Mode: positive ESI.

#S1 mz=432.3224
'109.0754' '16' C6H9N2+
'124.0866' '4' C6H10N3+
'126.1020' '12' C6H12N3+
'153.0652' '21' C7H9N2O2+
'170.0930' '20' C7H12N3O2+
'386.3096' '6'
'388.3350' '26' C24H42N3O+ (CO2 lost)
'389.3343' '6'
'430.3078' '9'
'432.3231' '100' C25H42N3O3+ (precursor)
Result: Likely formula C25H41N3O3 ([M+H]+, ion C25H42N3O3+). Class: Carboxylic acids and derivatives. RT = 6.8 min

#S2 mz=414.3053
'102.0555' '11' C4H8NO2+
'104.0534' '59' C4H10NS+
'121.1015' '6' C9H13+
'133.0316' '66' C5H9O2S+
'134.0334' '6'
'150.0587' '100' C5H12NO2S+
'151.0614' '10'
'320.2953' '7' C21H38NO+ (C2H6O2S lost)
'366.3027' '32' C22H40NO3+ (CH4S lost)
'367.3055' '12'
Result: Lipid FA 18:1 amide of methionine (C23H43NO3S, [M+H]+), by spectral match. Class: N-acyl amide. RT = 8.7 min

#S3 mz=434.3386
'96.0684' '4'
'109.0762' '24' C6H9N2+
'124.0870' '2' C6H10N3+
'126.1027' '15' C6H12N3+
'153.0660' '17' C7H9N2O2+
'170.0925' '22' C7H12N3O2+
'388.3329' '6' C24H42N3O+ (CH2O2 lost)
'390.3488' '30' C24H44N3O+ (CO2 lost)
'391.3516' '9'
'434.3388' '100' C25H44N3O3+ (precursor)
Result: Likely formula C25H43N3O3 ([M+H]+, ion C25H44N3O3+). Class: Carboxylic acids and derivatives. RT = 6.9 min

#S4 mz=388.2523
'84.0814' '13'
'95.0866' '10' C7H11+
'108.0108' '8' C2H6NO2S+
'109.0763' '7'
'109.1009' '10' C8H13+
'123.1171' '9' C9H15+
'126.0221' '100' C2H8NO3S+
'130.0851' '8'
'147.1167' '7' C11H15+
'263.2373' '10' C18H31O+
Result: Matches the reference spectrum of FA 18:2 amide of taurine: C20H37NO4S, ion [M+H]+. Double-bond position and branching are not determined. (N-acyl amide). RT = 6.8 min

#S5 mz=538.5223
'252.2696' '12' C17H34N+
'264.2698' '100' C18H34N+
'265.2730' '18'
'282.2804' '20' C18H36NO+
'283.2826' '5'
'520.5107' '4'
Result: Head-group and chain ions give ceramide: Cer 18:1;O2/16:0, C34H67NO3, [M+H]+. Double-bond positions are not determined. RT = 11.3 min

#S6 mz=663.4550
'383.1436' '9'
'439.2039' '27' C26H32O4P+
'440.2125' '11' C26H33O4P+•
'495.2674' '100' C30H40O4P+
'496.2709' '43'
'551.3312' '90' C34H48O4P+
'552.3325' '32'
'607.3923' '43' C38H56O4P+ (C4H8 lost)
'608.3991' '20' C38H57O4P+•
'663.4542' '22' C42H64O4P+ (precursor)
Result: Tris(2,4-di-tert-butylphenyl)phosphate, C42H63O4P, [M+H]+, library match (level 2). SMILES CC(C)(C)c1ccc(OP(=O)(Oc2ccc(C(C)(C)C)cc2C(C)(C)C)Oc2ccc(C(C)(C)C)cc2C(C)(C)C)c(C(C)(C)C)c1 No standard was run, so an isomer is possible. Class: Organic acids and derivatives / Organic phosphoric acids and derivatives. RT = 11.7 min

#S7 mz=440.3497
'113.0711' '55' C5H9N2O+
'114.0552' '9' C5H8NO2+
'121.1019' '10' C9H13+
'135.1161' '9' C10H15+
'149.1324' '6' C11H17+
'159.0769' '100' C6H11N2O3+
'160.0804' '8'
'247.2414' '8' C18H31+
'265.2540' '14' C18H33O+
'423.3235' '6' C24H43N2O4+ (NH3 lost)
Result: FA 18:1 amide of citrulline, C24H45N3O4, [M+H]+ (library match). Compound class: N-acyl amide. RT = 7.5 min

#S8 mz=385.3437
'84.0814' '100' C5H10N+
'85.0848' '5'
'109.0754' '5'
'126.0240' '10'
'126.1024' '3'
'129.1005' '8'
'130.0856' '86' C6H12NO2+
'147.1128' '39' C6H15N2O2+
'322.3118' '10' C21H40NO+ (CH5NO2 lost)
'385.3400' '20' C22H45N2O3+ (precursor)
Result: [M+H]+ of Lys-C16:0 (C22H44N2O3); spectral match. CCCCCCCCCCCCCCCC(=O)NC(CCCCN)C(=O)O The spectrum does not place double bonds or branches. (Organic acids and derivatives / Carboxylic acids and derivatives). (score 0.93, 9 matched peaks). RT = 6.9 min

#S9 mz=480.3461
'86.0972' '17' C5H12N+
'98.9858' '2'
'104.1072' '47' C5H14NO+
'124.9999' '49' C2H6O4P+
'166.0626' '8' C5H13NO3P+
'181.0267' '27' C5H10O5P+
'184.0735' '100' C5H15NO4P+
'185.0759' '7'
'240.1005' '29' C8H19NO5P+
'480.3459' '85' C24H51NO6P+ (precursor)
Result: Composition C24H51NO6P+; not identified further. Class: Glycerophospholipids. RT = 7.2 min

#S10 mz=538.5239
'200.9517' '4'
'252.2682' '11' C17H34N+
'253.2771' '3'
'264.2699' '100' C18H34N+
'265.2744' '20'
'282.2821' '23'
'502.4906' '3'
'520.5128' '4'
Result: Cer 18:1;O2/16:0, C34H67NO3, [M+H]+ (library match). Belongs to ceramide. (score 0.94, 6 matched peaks). RT = 11.3 min

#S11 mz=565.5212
'95.0864' '17' C7H11+
'121.1014' '25' C9H13+
'135.1168' '29' C10H15+
'149.1321' '24' C11H17+
'153.1281' '16' C10H17O+
'163.1478' '22' C12H19+
'247.2428' '46' C18H31+
'265.2536' '100' C18H33O+
'266.2570' '18'
'283.2651' '17' C18H35O2+
Result: Composition C36H69O4+; not identified further. Class: Fatty Acyls. RT = 9.0 min

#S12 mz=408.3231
'96.0688' '6'
'109.0764' '41' C6H9N2+
'110.0798' '3'
'126.1027' '23' C6H12N3+
'153.0659' '26' C7H9N2O2+
'170.0926' '30' C7H12N3O2+
'362.3177' '9' C22H40N3O+ (CH2O2 lost)
'364.3330' '37' C22H42N3O+ (CO2 lost)
'365.3359' '9'
'408.3232' '100' C23H42N3O3+ (precursor)
Result: Likely formula C23H41N3O3 ([M+H]+, ion C23H42N3O3+). Class: Carboxylic acids and derivatives. RT = 6.8 min.
Candidates for C23H41N3O3 [M+H]+, with the chance of each: 22% CCCCCCCCCCCCCCCC(=O)NC(Cc1cncn1C)C(=O)O (in silico); 78% something else

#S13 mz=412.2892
'95.0869' '8'
'102.0540' '7'
'104.0534' '58' C4H10NS+
'109.1013' '9' C8H13+
'133.0317' '70' C5H9O2S+
'134.0358' '6'
'147.1183' '6'
'150.0582' '100' C5H12NO2S+
'364.2867' '38' C22H38NO3+ (CH4S lost)
'365.2900' '10'
Result: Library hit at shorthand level: FA 18:2 amide of methionine | C23H41NO3S | [M+H]+. Compound class: N-acyl amide. RT = 8.3 min

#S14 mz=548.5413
'252.2697' '6' C17H34N+
'264.2692' '100' C18H34N+
'265.2694' '13'
'282.2807' '18' C18H36NO+
'283.2823' '8'
Result: Head-group and chain ions give ceramide: Cer 18:1;O2/18:0, C36H71NO3, [M+H-H2O]+. RT = 12.1 min

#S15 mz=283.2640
'83.0860' '60' C6H11+
'93.0704' '67' C7H9+
'95.0865' '68' C7H11+
'97.0648' '49' C6H9O+
'97.1016' '61' C7H13+
'107.0862' '86' C8H11+
'121.1022' '89' C9H13+
'135.1174' '100' C10H15+
'149.1326' '80' C11H17+
'163.1493' '49'
Result: Composition C18H35O2+; not identified further. Class: Fatty Acyls. RT = 7.6 min

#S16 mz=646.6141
'226.9499' '4'
'252.2694' '14' C17H34N+
'253.2712' '4'
'264.2699' '100' C18H34N+
'265.2716' '19'
'282.2781' '22' C18H36NO+
'283.2827' '5'
'610.5891' '4'
'611.6022' '3'
'628.6093' '12'
Result: Head-group and chain ions give ceramide: Cer 18:1;O2/24:2, C42H79NO3, [M+H]+. RT = 13.1 min

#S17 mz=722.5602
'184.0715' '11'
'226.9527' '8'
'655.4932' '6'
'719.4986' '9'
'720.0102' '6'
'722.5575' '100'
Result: No annotation. RT = 10.4 min

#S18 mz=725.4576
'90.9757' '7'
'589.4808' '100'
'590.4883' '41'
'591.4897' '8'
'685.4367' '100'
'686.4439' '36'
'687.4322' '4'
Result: No confident match or formula. RT = 11.8 min

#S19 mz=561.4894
'95.0859' '7' C7H11+
'293.2484' '8' C19H33O2+
'307.2639' '10' C20H35O2+
'321.2799' '8' C21H37O2+
'391.3585' '7' C26H47O2+
'405.3741' '12' C27H49O2+
'419.3903' '8' C28H51O2+
'477.3954' '7' C30H53O4+ (C6H12 lost)
'543.4787' '14' C36H63O3+ (H2O lost)
'561.4895' '100' C36H65O4+ (precursor)
Result: Composition C36H65O4+; not identified further. Class: Fatty Acyls. RT = 8.6 min

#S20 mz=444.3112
'91.0531' '4'
'119.0490' '17' C8H7O+
'119.0863' '4' C9H11+
'123.0436' '15' C7H7O2+
'136.0761' '100' C8H10NO+
'137.0782' '5'
'147.0419' '9'
'165.0548' '74' C9H9O3+
'166.0579' '5'
'182.0820' '48' C9H12NO3+
Result: C27H41NO4, seen as [M+H]+: FA 18:2 amide of tyrosine. Class: N-acyl amide. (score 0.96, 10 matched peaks). RT = 7.9 min

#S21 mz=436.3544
'96.0709' '4'
'109.0765' '18' C6H9N2+
'126.1027' '11' C6H12N3+
'153.0651' '16' C7H9N2O2+
'170.0923' '23' C7H12N3O2+
'390.3508' '7'
'392.3644' '32' C24H46N3O+ (CO2 lost)
'393.3705' '10'
'434.3340' '5'
'436.3547' '100' C25H46N3O3+ (precursor)
Result: Likely formula C25H45N3O3 ([M+H]+, ion C25H46N3O3+). Class: Carboxylic acids and derivatives. RT = 7.4 min.
Candidates for C25H45N3O3 [M+H]+, with the chance of each: 21% CCCCCCCCCCCCCCCCCC(=O)NC(Cc1cncn1C)C(=O)O (in silico); 79% something else

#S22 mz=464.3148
'95.0862' '3'
'155.0101' '4' C3H8O5P+
'292.3011' '100' C20H38N+
'293.3042' '18'
'310.3121' '22' C20H40NO+
'311.3161' '4'
'390.2786' '9' C20H41NO4P+ (C3H6O2 lost)
'391.2778' '2'
'446.3053' '7' C23H45NO5P+ (H2O lost)
'464.3159' '10' C23H47NO6P+ (precursor)
Result: Likely formula C23H46NO6P ([M+H]+, ion C23H47NO6P+). Class: Glycerophospholipids. RT = 7.3 min.
Candidates for C23H46NO6P [M+H]+, with the chance of each: 14% CCCCCC=CCC=CCCCCCCCCNCCOP(=O)(O)OCC(O)CO (in silico); 86% something else

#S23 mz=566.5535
'252.2688' '11' C17H34N+
'264.2693' '100' C18H34N+
'265.2729' '21'
'266.2702' '3'
'282.2805' '20' C18H36NO+
'283.2852' '4'
'284.2958' '2'
'310.3094' '4' C20H40NO+
'548.5422' '9' C36H70NO2+ (H2O lost)
Result: Head-group and chain ions give ceramide: Cer 18:1;O2/18:0, C36H71NO3, [M+H]+. RT = 12.0 min

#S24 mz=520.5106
'252.2693' '14' C17H34N+
'253.2737' '2'
'264.2699' '100' C18H34N+
'265.2731' '20'
'282.2796' '20' C18H36NO+
'283.2859' '7'
Result: ceramide; Cer 18:1;O2/16:0; C34H67NO3; [M+H-H2O]+. RT = 11.3 min

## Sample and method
Source given for the study: food metagenome
Instrument: maXis
Run details: extract: ethanol; method: C18 reversed-phase UHPLC, maXis Impact, positive mode; material: turkey
Project: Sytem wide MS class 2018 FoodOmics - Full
